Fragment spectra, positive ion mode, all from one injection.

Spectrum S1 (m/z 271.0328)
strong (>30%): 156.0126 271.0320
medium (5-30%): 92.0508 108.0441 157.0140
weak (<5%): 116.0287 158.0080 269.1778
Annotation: Putatively sulfamethizole (C9H10N4O2S2, [M+H]+): Cc1nnc(NS(=O)(=O)c2ccc(N)cc2)s1. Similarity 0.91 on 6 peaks. tR 148 s.
Peak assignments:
- 108.0441: C6H6NO+
- 158.0080: C6H8NS2+
- 271.0320: precursor

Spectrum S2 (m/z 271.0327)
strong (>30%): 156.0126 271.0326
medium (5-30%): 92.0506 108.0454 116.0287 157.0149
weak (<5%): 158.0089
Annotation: Level 2: sulfamethizole | C9H10N4O2S2 | [M+H]+ | Cc1nnc(NS(=O)(=O)c2ccc(N)cc2)s1. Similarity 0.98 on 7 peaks. tR 149 s.
Peak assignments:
- 158.0089: C6H8NS2+
- 271.0326: precursor

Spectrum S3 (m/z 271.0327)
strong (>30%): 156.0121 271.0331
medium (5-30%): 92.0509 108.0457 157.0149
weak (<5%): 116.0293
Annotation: C9H10N4O2S2, seen as [M+H]+. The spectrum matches sulfamethizole, Cc1nnc(NS(=O)(=O)c2ccc(N)cc2)s1 (MSI level 2). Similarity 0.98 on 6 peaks. tR 151 s.
Peak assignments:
- 156.0121: C6H6NO2S+
- 271.0331: precursor

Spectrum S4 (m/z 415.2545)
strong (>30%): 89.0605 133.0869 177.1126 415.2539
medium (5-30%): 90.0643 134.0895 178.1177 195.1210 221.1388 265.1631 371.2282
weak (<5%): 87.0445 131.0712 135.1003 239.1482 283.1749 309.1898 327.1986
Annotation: [M+H]+ of Nonaethylene glycol (C18H38O10); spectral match. OCCOCCOCCOCCOCCOCCOCCOCCOCCO. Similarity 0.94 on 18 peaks. tR 155 s.
Peak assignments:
- 87.0445: C4H7O2+
- 89.0605: C4H9O2+
- 177.1126: C8H17O4+
- 195.1210: C8H19O5+
- 221.1388: C10H21O5+
- 239.1482: C10H23O6+
- 265.1631: C12H25O6+
- 283.1749: C12H27O7+
- 309.1898: C14H29O7+
- 327.1986: C14H31O8+ (C4H8O2 lost)
- 371.2282: C16H35O9+ (C2H4O lost)
- 415.2539: precursor

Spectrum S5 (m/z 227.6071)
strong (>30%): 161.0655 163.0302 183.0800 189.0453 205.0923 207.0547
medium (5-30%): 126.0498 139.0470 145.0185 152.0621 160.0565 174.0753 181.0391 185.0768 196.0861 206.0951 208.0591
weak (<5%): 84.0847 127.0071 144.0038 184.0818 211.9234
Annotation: No confident match or formula. tR 156 s.

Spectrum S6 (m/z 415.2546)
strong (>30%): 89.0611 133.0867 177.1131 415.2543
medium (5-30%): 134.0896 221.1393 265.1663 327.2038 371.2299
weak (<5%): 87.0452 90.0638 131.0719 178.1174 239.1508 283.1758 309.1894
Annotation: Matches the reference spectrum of Nonaethylene glycol. Formula C18H38O10, ion [M+H]+, structure C(COCCOCCOCCOCCOCCO)OCCOCCOCCO. A positional isomer or stereoisomer could give the same spectrum. tR 158 s.
Peak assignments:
- 283.1758: C12H27O7+
- 309.1894: C14H29O7+
- 415.2543: precursor

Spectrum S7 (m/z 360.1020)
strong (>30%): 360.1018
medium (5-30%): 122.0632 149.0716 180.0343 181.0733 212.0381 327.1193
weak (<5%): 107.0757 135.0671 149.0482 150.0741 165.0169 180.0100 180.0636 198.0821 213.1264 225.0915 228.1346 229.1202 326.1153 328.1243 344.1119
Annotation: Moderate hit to Omeprazole sulfide 5-carboxylic acid, COc1ccc2[nH]c(SCc3ncc(C(=O)O)c(OC)c3C)nc2c1; C17H17N3O4S as [M+H]+. The formula is firmer than the structure. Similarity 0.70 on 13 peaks. tR 165 s.
Peak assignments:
- 135.0671: C8H9NO+•
- 149.0716: C8H9N2O+
- 180.0343: C8H8N2OS+•
- 181.0733: C9H11NO3+•
- 212.0381: C9H10NO3S+
- 327.1193: C17H17N3O4+•
- 360.1018: precursor

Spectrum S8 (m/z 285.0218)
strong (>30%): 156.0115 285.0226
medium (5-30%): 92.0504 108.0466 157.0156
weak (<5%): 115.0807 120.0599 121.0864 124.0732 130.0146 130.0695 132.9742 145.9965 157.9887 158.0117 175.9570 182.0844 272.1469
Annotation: [M+H]+ of C10H9ClN4O2S. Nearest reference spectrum Sulfachloropyridazine, Nc1ccc(S(=O)(=O)Nc2ccc(Cl)nn2)cc1; the fit is partial, so an isomer is as likely. The isomer Sulfaclozine (Nc1ccc(S(=O)(=O)Nc2cncc(Cl)n2)cc1) fits about as well. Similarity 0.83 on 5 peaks. tR 167 s.
Peak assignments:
- 156.0115: C6H6NO2S+
- 285.0226: precursor

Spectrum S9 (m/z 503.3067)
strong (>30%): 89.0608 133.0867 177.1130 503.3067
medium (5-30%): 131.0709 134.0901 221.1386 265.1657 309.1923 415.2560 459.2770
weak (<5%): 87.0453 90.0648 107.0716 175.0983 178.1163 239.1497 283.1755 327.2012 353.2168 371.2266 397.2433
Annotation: Putatively undecaethylene glycol (C22H46O12, [M+H]+): C(COCCOCCOCCOCCOCCOCCOCCOCCOCCO)OCCO. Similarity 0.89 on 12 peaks. tR 169 s.
Peak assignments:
- 131.0709: C6H11O3+
- 221.1386: C10H21O5+
- 239.1497: C10H23O6+
- 265.1657: C12H25O6+
- 283.1755: C12H27O7+
- 327.2012: C14H31O8+
- 503.3067: precursor

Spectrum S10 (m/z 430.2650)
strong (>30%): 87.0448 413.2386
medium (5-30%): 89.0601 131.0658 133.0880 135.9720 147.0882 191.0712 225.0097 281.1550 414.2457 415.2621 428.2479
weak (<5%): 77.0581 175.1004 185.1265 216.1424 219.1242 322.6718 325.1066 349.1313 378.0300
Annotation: Likely formula C18H36O10 ([M+NH4]+, ion C18H40NO10+). tR 174 s.
Peak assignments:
- 87.0448: C4H7O2+
- 89.0601: C4H9O2+
- 413.2386: C18H37O10+ (NH3 lost)
Possible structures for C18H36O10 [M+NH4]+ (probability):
- CC(=O)OCCOCCOCCOCCOCCOCCOCCOCCO (in silico), p=0.20
- none of these, p=0.80

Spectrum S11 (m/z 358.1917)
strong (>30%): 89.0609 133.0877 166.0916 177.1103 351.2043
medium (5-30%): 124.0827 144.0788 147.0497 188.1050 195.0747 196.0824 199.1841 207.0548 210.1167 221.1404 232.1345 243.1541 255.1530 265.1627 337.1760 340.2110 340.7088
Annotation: Unassigned. tR 188 s.

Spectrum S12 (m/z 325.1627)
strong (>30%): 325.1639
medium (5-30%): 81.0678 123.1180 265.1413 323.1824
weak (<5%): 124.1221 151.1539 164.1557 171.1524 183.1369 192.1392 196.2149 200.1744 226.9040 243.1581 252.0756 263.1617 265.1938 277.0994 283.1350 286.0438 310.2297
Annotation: Not annotated. tR 300 s.

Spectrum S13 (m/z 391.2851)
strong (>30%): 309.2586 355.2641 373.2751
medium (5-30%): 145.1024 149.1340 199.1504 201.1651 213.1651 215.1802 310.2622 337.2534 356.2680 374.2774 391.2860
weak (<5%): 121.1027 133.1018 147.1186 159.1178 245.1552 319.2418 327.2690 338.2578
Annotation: Level 2: 12-Ketolithocholic acid | C24H38O4 | [M+H]+ | CC(CCC(=O)O)C1CCC2C3CCC4CC(O)CCC4(C)C3CC(=O)C12C Stereochemistry is not determined. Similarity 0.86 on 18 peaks. tR 303 s.
Peak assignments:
- 215.1802: C16H23+
- 309.2586: C23H33+ (CH6O4 lost)
- 319.2418: C24H31+ (H8O4 lost)
- 327.2690: C23H35O+ (CH2O2 + H2O lost)
- 337.2534: C24H33O+ (3 H2O lost)
- 355.2641: C24H35O2+ (2 H2O lost)
- 373.2751: C24H37O3+ (H2O lost)
- 391.2860: precursor

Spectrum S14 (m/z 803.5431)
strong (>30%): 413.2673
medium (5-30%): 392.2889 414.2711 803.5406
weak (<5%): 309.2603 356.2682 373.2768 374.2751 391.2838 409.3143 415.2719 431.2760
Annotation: The ion is C48H76NaO8+. Likely class: Steroids and steroid derivatives. tR 303 s.
Peak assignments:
- 391.2838: C24H39O4+
- 803.5406: precursor

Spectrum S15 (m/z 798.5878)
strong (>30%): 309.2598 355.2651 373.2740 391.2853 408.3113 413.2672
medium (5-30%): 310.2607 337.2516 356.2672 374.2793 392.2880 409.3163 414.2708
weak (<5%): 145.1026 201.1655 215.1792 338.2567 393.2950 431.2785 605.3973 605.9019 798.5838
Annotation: The ion is C48H80NO8+. Another ion of the same compound would help confirm this. tR 303 s.
Peak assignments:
- 337.2516: C24H33O+
- 373.2740: C24H37O3+
- 391.2853: C24H39O4+
- 408.3113: C24H42NO4+
- 413.2672: C26H37O4+
- 431.2785: C26H39O5+
- 798.5838: precursor

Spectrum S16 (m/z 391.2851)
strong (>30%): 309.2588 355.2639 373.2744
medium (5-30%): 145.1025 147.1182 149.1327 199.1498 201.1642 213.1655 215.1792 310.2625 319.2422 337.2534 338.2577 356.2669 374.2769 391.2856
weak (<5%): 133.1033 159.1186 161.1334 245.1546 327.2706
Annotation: 12-Ketolithocholic acid, C24H38O4, [M+H]+, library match (level 2). SMILES CC(CCC(=O)O)C1CCC2C3CCC4CC(O)CCC4(C)C3CC(=O)C12C. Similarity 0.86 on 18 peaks. Co-elutes with S15, which gives this ion as a fragment: possibly formed in the source. tR 304 s.
Peak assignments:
- 149.1327: C11H17+
- 201.1642: C15H21+
- 215.1792: C16H23+
- 245.1546: C16H21O2+
- 309.2588: C23H33+ (CH6O4 lost)
- 319.2422: C24H31+ (H8O4 lost)
- 337.2534: C24H33O+ (3 H2O lost)
- 355.2639: C24H35O2+ (2 H2O lost)
- 373.2744: C24H37O3+ (H2O lost)
- 391.2856: precursor

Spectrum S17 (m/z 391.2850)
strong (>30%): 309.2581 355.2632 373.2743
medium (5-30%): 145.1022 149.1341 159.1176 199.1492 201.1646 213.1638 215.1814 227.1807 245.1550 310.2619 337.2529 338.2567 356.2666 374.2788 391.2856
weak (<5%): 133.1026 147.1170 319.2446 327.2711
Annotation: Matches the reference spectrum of 12-Ketolithocholic acid. Formula C24H38O4, ion [M+H]+, structure CC(CCC(=O)O)C1CCC2C3CCC4CC(O)CCC4(C)C3CC(=O)C12C. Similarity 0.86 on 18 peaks. May be an in-source fragment of S15. tR 305 s.
Peak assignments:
- 201.1646: C15H21+
- 213.1638: C16H21+
- 309.2581: C23H33+ (CH6O4 lost)
- 337.2529: C24H33O+ (3 H2O lost)
- 355.2632: C24H35O2+ (2 H2O lost)
- 373.2743: C24H37O3+ (H2O lost)
- 391.2856: precursor

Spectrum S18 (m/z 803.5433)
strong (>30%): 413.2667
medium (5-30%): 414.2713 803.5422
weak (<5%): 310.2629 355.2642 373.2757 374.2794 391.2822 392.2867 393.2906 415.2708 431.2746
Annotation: The ion is C48H76NaO8+. Likely class: Steroids and steroid derivatives. tR 305 s.

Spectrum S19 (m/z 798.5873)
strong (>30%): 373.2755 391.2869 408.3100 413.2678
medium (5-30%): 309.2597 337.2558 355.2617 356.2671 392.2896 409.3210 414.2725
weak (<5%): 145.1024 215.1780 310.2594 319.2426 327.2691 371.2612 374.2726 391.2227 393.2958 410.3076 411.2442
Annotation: The ion is C48H80NO8+. Another ion of the same compound would help confirm this. tR 305 s.
Peak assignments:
- 337.2558: C17H37O6+
- 355.2617: C24H35O2+
- 373.2755: C27H35N+•
- 391.2869: C27H37NO+•
- 408.3100: C24H42NO4+
- 413.2678: C26H37O4+

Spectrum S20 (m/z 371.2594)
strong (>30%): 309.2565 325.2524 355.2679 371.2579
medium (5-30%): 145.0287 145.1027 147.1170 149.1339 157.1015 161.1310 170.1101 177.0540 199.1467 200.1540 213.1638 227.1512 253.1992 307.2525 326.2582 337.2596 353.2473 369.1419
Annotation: The ion is C24H35O3+. Possibly formed in the source. tR 306 s.
Peak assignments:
- 145.0287: C9H5O2+
- 147.1170: C11H15+
- 157.1015: C12H13+
- 177.0540: C10H9O3+
- 199.1467: C15H19+
- 213.1638: C16H21+
- 309.2565: C23H33+ (CH2O3 lost)
- 325.2524: C23H33O+ (CH2O2 lost)
- 353.2473: C24H33O2+ (H2O lost)
- 371.2579: precursor

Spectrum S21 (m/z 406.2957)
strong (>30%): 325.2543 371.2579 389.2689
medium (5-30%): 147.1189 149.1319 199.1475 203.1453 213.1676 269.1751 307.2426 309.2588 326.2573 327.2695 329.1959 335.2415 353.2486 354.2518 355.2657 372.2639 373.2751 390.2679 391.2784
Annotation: Likely formula C24H36O4 ([M+NH4]+, ion C24H40NO4+). Likely class: Steroids and steroid derivatives. tR 307 s.
Peak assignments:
- 149.1319: C11H17+
- 199.1475: C15H19+
- 269.1751: C15H25O4+
- 307.2426: C23H31+ (CH9NO4 lost)
- 309.2588: C23H33+ (CH7NO4 lost)
- 327.2695: C23H35O+ (CH5NO3 lost)
- 353.2486: C24H33O2+ (2 H2O + NH3 lost)
- 371.2579: C24H35O3+ (H2O + NH3 lost)
- 389.2689: C24H37O4+ (NH3 lost)
Possible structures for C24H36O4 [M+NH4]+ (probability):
- 3,12-Diketocholanic acid, CC(CCC(=O)O)C1CCC2C3CCC4CC(=O)CCC4(C)C3CC(=O)C12C, p=0.45
- 3,7-Diketocholanic acid, CC(CCC(=O)O)C1CCC2C3C(=O)CC4CC(=O)CCC4(C)C3CCC12C, p=0.07
- none of these, p=0.48

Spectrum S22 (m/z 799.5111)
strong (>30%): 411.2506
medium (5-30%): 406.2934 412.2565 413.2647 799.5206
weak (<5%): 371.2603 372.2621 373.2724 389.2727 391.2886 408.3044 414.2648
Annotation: The ion is C48H72NaO8+. tR 307 s.
Peak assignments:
- 413.2647: C24H38NaO4+

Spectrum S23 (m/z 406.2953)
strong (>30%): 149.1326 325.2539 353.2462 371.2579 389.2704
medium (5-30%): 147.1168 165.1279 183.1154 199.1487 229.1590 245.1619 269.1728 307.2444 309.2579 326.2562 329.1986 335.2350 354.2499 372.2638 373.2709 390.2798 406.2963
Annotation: Likely formula C24H36O4 ([M+NH4]+, ion C24H40NO4+). Likely class: Steroids and steroid derivatives. tR 308 s.
Peak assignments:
- 147.1168: C11H15+
- 149.1326: C11H17+
- 165.1279: C11H17O+
- 183.1154: C14H15+
- 199.1487: C15H19+
- 229.1590: C16H21O+
- 269.1728: C15H25O4+
- 309.2579: C23H33+ (CH7NO4 lost)
- 325.2539: C23H33O+ (CH7NO3 lost)
- 335.2350: C24H31O+ (H9NO3 lost)
- 353.2462: C24H33O2+ (2 H2O + NH3 lost)
- 371.2579: C24H35O3+ (H2O + NH3 lost)
- 406.2963: precursor
Possible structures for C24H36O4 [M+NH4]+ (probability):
- 3,12-Diketocholanic acid, CC(CCC(=O)O)C1CCC2C3CCC4CC(=O)CCC4(C)C3CC(=O)C12C, p=0.40
- 3,7-Diketocholanic acid, CC(CCC(=O)O)C1CCC2C3C(=O)CC4CC(=O)CCC4(C)C3CCC12C, p=0.03
- none of these, p=0.57

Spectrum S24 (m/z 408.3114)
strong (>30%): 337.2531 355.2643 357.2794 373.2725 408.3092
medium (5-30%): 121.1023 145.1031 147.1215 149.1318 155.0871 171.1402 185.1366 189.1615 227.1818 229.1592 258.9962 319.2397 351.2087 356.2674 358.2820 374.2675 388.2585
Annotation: The ion is C24H42NO4+. tR 324 s.
Peak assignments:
- 149.1318: C11H17+
- 319.2397: C24H31+ (H11NO4 lost)
- 337.2531: C24H33O+ (H9NO3 lost)
- 355.2643: C24H35O2+ (2 H2O + NH3 lost)
- 373.2725: C24H37O3+ (H2O + NH3 lost)
- 374.2675: C23H36NO3+ (CH6O lost)
- 408.3092: precursor
Possible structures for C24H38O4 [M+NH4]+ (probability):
- 7alpha-hydroxy-3-oxo-5beta-cholan-24-oate, CC(CCC(=O)O)C1CCC2C3C(O)CC4CC(=O)CCC4(C)C3CCC12C, p=0.18
- 3a,7k-chenodeoxy-cholic-acid, CC(CCC(=O)O)C1CCC2C3C(=O)CC4CC(O)CCC4(C)C3CCC12C, p=0.10
- 12alpha-hydroxy-3-oxo-5beta-cholan-24-oate, CC(CCC(=O)O)C1CCC2C3CCC4CC(=O)CCC4(C)C3CC(O)C12C, p=0.08
- none of these, p=0.64

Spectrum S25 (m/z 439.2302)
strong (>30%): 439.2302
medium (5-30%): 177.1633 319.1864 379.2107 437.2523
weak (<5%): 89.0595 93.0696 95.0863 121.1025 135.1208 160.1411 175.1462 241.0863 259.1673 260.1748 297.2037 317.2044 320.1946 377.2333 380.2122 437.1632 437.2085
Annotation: Likely formula C21H36O8 ([M+Na]+, ion C21H36NaO8+). tR 342 s.
Peak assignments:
- 89.0595: C4H9O2+
- 93.0696: C7H9+
- 95.0863: C7H11+
- 177.1633: C13H21+
- 241.0863: C15H13O3+
- 259.1673: C15H24NaO2+
- 319.1864: C17H28NaO4+
- 439.2302: precursor

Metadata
Organism or sample type: Homo sapiens
MS platform: maXis
Study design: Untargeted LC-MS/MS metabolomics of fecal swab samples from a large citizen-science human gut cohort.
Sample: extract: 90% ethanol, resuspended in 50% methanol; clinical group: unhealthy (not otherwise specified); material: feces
Title: AmericanGut3K dataset
Tags: Fecal
